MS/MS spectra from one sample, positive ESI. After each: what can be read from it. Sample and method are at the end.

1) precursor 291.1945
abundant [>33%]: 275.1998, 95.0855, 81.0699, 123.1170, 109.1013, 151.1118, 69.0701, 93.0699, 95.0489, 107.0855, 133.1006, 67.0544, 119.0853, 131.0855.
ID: Peaks explained: 123.1170 C9H15+, 95.0855 C7H11+, 81.0699 C6H9+. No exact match. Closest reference: FA 18:2;O3 ([M+H-2H2O]+ 293.2111), shifted by -2.0157 (-H2). 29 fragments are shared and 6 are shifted. That gives C18H27O3+. The link is tentative. Observed at 4.0 min.

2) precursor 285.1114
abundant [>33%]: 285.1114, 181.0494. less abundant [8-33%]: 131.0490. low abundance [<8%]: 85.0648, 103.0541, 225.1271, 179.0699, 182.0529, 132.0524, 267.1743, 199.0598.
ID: Peaks explained: 181.0494 C9H9O4+, 179.0699 C10H11O3+, 131.0490 C9H7O+, 103.0541 C8H7+. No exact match. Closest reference: Pinocembrin, O=C1CC(c2ccccc2)Oc2cc(O)cc(O)c21 ([M+H]+ 257.0808), shifted by +28.0313 (+C2H4). 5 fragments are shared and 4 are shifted. So [M+H]+ of C17H16O4. The scaffold is a hypothesis. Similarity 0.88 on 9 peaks. Observed at 4.1 min.

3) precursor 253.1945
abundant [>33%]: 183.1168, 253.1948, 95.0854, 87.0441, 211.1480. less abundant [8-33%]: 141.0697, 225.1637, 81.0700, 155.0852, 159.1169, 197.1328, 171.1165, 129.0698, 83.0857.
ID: Composition C19H25+; not identified further. Observed at 4.2 min.

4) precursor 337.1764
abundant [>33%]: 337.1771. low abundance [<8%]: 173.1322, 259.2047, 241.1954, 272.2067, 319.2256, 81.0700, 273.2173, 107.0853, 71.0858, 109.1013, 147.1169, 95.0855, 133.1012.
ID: C20H26NaO3+; most likely C20H26O3 as [M+Na]+. No structure assigned. Observed at 4.2 min.

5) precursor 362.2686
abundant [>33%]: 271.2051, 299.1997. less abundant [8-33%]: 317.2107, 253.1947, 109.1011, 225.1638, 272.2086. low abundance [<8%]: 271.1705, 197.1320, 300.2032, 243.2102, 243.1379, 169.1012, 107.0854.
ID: C22H36NO3+; most likely C22H32O3 as [M+NH4]+. No structure assigned. Class: Prenol lipids. Observed at 4.3 min.

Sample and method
Source given for the study: environmental samples
Acquired on: Q Exactive
Preparation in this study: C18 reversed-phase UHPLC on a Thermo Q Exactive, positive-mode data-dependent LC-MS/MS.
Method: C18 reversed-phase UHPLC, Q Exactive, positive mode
Study: EMP 500 Metabolomics
Repository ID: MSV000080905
